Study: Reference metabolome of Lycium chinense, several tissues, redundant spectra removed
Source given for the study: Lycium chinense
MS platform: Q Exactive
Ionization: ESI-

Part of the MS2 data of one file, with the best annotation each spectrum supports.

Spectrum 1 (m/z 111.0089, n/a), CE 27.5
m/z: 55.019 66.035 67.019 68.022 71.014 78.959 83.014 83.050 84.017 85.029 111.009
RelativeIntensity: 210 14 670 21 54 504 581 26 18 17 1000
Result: C5H3O3-; most likely C5H4O3 as [M-H]-. No structure assigned. (p = 1.00).
Assigned peaks: 111.009 = C5H3O3- (precursor) | 83.014 = C4H3O2- | 67.019 = C4H3O- | 55.019 = C3H3O-
Ranked candidates for C5H4O3 [M-H]-: 3-hydroxy-2H-pyran-2-one, O=c1occcc1O: 30% | 5-hydroxyfuran-2-carbaldehyde, O=Cc1ccc(O)o1: 11% | 3-hydroxyfuran-2-carbaldehyde, O=Cc1occc1O: 6% | 5-hydroxypyran-2-one, O=c1ccc(O)co1: 5% | 5-hydroxycyclopent-3-ene-1,2-dione, O=C1C=CC(O)C1=O (in silico): 3% | other: 45%

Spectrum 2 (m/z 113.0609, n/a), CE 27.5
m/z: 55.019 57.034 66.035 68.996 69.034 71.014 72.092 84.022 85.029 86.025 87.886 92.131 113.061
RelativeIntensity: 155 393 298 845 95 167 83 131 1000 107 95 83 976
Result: C6H9O2-; most likely C6H10O2 as [M-H]-. No structure assigned. (p = 0.97).
Assigned peaks: 113.061 = C6H9O2- (precursor) | 85.029 = C4H5O2- | 71.014 = C3H3O2- | 69.034 = C4H5O- | 57.034 = C3H5O- | 55.019 = C3H3O-
Ranked candidates for C6H10O2 [M-H]-: Ethyl methacrylate, C=C(C)C(=O)OCC: 44% | Ethyl crotonate, CC=CC(=O)OCC: 10% | 2-Hexenoic acid, CCCC=CC(=O)O: 9% | 3-ethoxy-2-methylprop-2-enal, CCOC=C(C)C=O: 7% | other: 30%

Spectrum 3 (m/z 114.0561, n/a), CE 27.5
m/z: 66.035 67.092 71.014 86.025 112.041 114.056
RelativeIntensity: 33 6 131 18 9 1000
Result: C5H8NO2-; most likely C5H9NO2 as [M-H]-. No structure assigned. (p = 0.97).
Assigned peaks: 114.056 = C5H8NO2- (precursor) | 86.025 = C3H4NO2- | 71.014 = C3H3O2- | 66.035 = C4H4N-
Ranked candidates for C5H9NO2 [M-H]-: 3-aminocyclobutane-1-carboxylic acid, NC1CC(C(=O)O)C1: 14% | 4-methylazetidine-2-carboxylic acid, CC1CC(C(=O)O)N1: 5% | 1-methylazetidine-2-carboxylic acid, CN1CCC1C(=O)O: 4% | 2-aminocyclobutane-1-carboxylic acid, NC1CCC1C(=O)O: 4% | other: 73%

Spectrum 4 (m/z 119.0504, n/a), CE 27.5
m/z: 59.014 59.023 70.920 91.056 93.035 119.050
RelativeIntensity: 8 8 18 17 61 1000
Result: C8H7O-; most likely C8H8O as [M-H]-. No structure assigned. (p = 0.93).
Assigned peaks: 119.050 = C8H7O- (precursor) | 93.035 = C6H5O- | 91.056 = C7H7-
Ranked candidates for C8H8O [M-H]-: 2-Ethenylphenol, C=Cc1ccccc1O: 26% | 4-Vinylphenol, [H]C=Cc1ccc(O)cc1: 8% | other: 66%

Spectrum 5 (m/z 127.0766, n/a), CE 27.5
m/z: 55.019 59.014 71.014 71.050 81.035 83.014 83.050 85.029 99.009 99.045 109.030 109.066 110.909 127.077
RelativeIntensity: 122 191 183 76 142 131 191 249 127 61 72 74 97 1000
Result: The ion is C7H11O2-. (p = 1.00).
Assigned peaks: 127.077 = C7H11O2- (precursor) | 109.066 = C7H9O- | 99.045 = C5H7O2- | 85.029 = C4H5O2- | 83.050 = C5H7O- | 83.014 = C4H3O2- | 81.035 = C5H5O- | 71.050 = C4H7O- | 71.014 = C3H3O2- | 59.014 = C2H3O2- | 55.019 = C3H3O-

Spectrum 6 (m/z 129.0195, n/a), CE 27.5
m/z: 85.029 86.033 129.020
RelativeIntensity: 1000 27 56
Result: C5H5O4-; most likely C5H6O4 as [M-H]-. No structure assigned. (p = 0.98).
Assigned peaks: 129.020 = C5H5O4- (precursor) | 85.029 = C4H5O2-
Ranked candidates for C5H6O4 [M-H]-: Itaconic acid, C=C(CC(=O)O)C(=O)O: 30% | Citraconic acid, CC(=CC(=O)O)C(=O)O: 10% | other: 60%

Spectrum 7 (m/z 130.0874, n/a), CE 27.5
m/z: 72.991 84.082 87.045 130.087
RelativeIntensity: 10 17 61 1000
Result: The ion is C6H12NO2-. (p = 1.00).
Assigned peaks: 130.087 = C6H12NO2- (precursor) | 87.045 = C4H7O2- | 84.082 = C5H10N-

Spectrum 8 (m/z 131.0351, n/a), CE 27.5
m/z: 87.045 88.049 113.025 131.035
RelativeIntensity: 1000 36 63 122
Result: C5H7O4-; most likely C5H8O4 as [M-H]-. No structure assigned. Likely class: Fatty Acyls. (p = 1.00).
Assigned peaks: 131.035 = C5H7O4- (precursor) | 113.025 = C5H5O3- | 87.045 = C4H7O2-
Ranked candidates for C5H8O4 [M-H]-: Methylsuccinic acid, CC(CC(=O)O)C(=O)O: 33% | Glutaric acid, O=C(O)CCCC(=O)O: 16% | other: 51%

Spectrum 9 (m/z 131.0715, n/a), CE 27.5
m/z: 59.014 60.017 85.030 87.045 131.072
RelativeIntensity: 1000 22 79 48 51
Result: C6H11O3-; most likely C6H12O3 as [M-H]-. No structure assigned. (p = 0.98).
Assigned peaks: 131.072 = C6H11O3- (precursor) | 87.045 = C4H7O2- | 85.030 = C4H5O2- | 59.014 = C2H3O2-
Ranked candidates for C6H12O3 [M-H]-: 3-Hydroxyhexanoic acid, CCCC(O)CC(=O)O: 5% | 2-Hydroxy-4-methylpentanoic acid, CC(C)CC(O)C(=O)O: 5% | other: 90%

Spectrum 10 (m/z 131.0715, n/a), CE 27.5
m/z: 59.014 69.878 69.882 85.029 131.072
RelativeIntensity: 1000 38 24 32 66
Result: C6H11O3-; most likely C6H12O3 as [M-H]-. No structure assigned. (p = 0.95).
Assigned peaks: 131.072 = C6H11O3- (precursor) | 59.014 = C2H3O2-
Ranked candidates for C6H12O3 [M-H]-: 3-Hydroxyhexanoic acid, CCCC(O)CC(=O)O: 5% | 2-Hydroxy-4-methylpentanoic acid, CC(C)CC(O)C(=O)O: 5% | other: 90%

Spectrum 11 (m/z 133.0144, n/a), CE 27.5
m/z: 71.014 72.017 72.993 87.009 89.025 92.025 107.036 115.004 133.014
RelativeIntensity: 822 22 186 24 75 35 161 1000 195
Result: The ion is C4H5O5-. (p = 1.00).
Assigned peaks: 133.014 = C4H5O5- (precursor) | 115.004 = C4H3O4- | 89.025 = C3H5O3- | 72.993 = C2HO3- | 71.014 = C3H3O2-

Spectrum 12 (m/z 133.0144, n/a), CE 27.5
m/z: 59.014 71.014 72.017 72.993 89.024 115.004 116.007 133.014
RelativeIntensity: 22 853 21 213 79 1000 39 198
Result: The ion is C4H5O5-. Likely class: Hydroxy acids and derivatives. (p = 1.00).
Assigned peaks: 133.014 = C4H5O5- (precursor) | 115.004 = C4H3O4- | 89.024 = C3H5O3- | 72.993 = C2HO3- | 71.014 = C3H3O2-

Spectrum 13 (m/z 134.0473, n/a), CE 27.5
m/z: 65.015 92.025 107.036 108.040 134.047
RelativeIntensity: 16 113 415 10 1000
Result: Putatively Adenine (C5H5N5, [M-H]-): c1(N)ncnc2[nH]cnc12. Belongs to Imidazopyrimidines.
Assigned peaks: 134.047 = C5H4N5- (precursor) | 107.036 = C4H3N4- | 92.025 = C4H2N3- | 65.015 = C3HN2-

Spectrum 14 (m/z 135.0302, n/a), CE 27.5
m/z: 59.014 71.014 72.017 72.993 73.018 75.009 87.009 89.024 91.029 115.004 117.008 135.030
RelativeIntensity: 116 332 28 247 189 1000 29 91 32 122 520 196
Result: The ion is C4H7O5-. Likely class: Organooxygen compounds. (p = 1.00).
Assigned peaks: 135.030 = C4H7O5- (precursor) | 89.024 = C3H5O3- | 75.009 = C2H3O3- | 72.993 = C2HO3- | 71.014 = C3H3O2- | 59.014 = C2H3O2-

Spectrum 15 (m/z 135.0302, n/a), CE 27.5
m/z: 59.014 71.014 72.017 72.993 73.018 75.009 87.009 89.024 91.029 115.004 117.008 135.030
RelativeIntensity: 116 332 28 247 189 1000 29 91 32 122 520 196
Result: The ion is C4H7O5-. Likely class: Organooxygen compounds. (p = 1.00).
Assigned peaks: 135.030 = C4H7O5- (precursor) | 89.024 = C3H5O3- | 75.009 = C2H3O3- | 72.993 = C2HO3- | 71.014 = C3H3O2- | 59.014 = C2H3O2-

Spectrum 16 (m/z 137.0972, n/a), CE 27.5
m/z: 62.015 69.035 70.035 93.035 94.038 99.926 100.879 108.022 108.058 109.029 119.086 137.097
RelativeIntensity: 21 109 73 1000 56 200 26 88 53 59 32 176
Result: C9H13O-; most likely C9H14O as [M-H]-. No structure assigned. (p = 0.93).
Assigned peaks: 137.097 = C9H13O- (precursor) | 93.035 = C6H5O- | 69.035 = C4H5O-
Ranked candidates for C9H14O [M-H]-: nona-1,3,5-trien-1-ol, CCCC=CC=CC=CO: 21% | 4-propylcyclohexa-1,5-dien-1-ol, CCCC1C=CC(O)=CC1: 12% | nona-1,3,5-trien-4-ol, C=CC=C(O)C=CCCC: 7% | 2-pentylfuran, CCCCCc1ccco1: 5% | other: 55%

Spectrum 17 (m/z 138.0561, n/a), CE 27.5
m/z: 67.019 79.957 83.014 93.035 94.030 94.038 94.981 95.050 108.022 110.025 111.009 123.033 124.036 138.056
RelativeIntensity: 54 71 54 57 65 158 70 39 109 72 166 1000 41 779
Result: C7H8NO2-; most likely C7H9NO2 as [M-H]-. No structure assigned. (p = 0.97).
Assigned peaks: 138.056 = C7H8NO2- (precursor) | 123.033 = C6H5NO2-• | 110.025 = C5H4NO2- | 108.022 = C6H4O2-• | 94.030 = C5H4NO- | 93.035 = C6H5O- | 83.014 = C4H3O2- | 67.019 = C4H3O-

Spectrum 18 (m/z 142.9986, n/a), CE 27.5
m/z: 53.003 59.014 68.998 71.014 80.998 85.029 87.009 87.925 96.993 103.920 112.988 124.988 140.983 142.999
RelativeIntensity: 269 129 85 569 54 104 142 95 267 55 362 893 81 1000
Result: The ion is C5H3O5-. (p = 1.00).
Assigned peaks: 142.999 = C5H3O5- (precursor) | 112.988 = C4HO4- | 96.993 = C4HO3- | 87.009 = C3H3O3- | 80.998 = C4HO2- | 71.014 = C3H3O2- | 68.998 = C3HO2- | 59.014 = C2H3O2- | 53.003 = C3HO-

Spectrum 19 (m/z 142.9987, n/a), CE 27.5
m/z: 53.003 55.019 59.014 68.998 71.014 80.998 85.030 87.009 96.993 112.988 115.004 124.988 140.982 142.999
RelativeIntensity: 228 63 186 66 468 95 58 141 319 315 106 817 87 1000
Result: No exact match. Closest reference: Dehydroascorbic acid, O=C1OC(C(O)CO)C(=O)C1=O ([M-H]- 173.0092), shifted by -30.0106 (-CH2O). Ion C5H3O5-, neutral C5H4O5. The formula is firmer than the structure.
Assigned peaks: 142.999 = C5H3O5- (precursor) | 115.004 = C4H3O4- | 112.988 = C4HO4- | 96.993 = C4HO3- | 87.009 = C3H3O3- | 80.998 = C4HO2- | 71.014 = C3H3O2- | 68.998 = C3HO2- | 59.014 = C2H3O2- | 55.019 = C3H3O- | 53.003 = C3HO-

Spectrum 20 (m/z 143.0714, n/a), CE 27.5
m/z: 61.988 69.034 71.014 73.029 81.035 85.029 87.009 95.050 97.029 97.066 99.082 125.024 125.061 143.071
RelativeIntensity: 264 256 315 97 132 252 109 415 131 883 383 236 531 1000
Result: The ion is C7H11O3-. (p = 1.00).
Assigned peaks: 143.071 = C7H11O3- (precursor) | 125.061 = C7H9O2- | 99.082 = C6H11O- | 97.066 = C6H9O- | 97.029 = C5H5O2- | 95.050 = C6H7O- | 87.009 = C3H3O3- | 85.029 = C4H5O2- | 81.035 = C5H5O- | 73.029 = C3H5O2- | 71.014 = C3H3O2- | 69.034 = C4H5O-
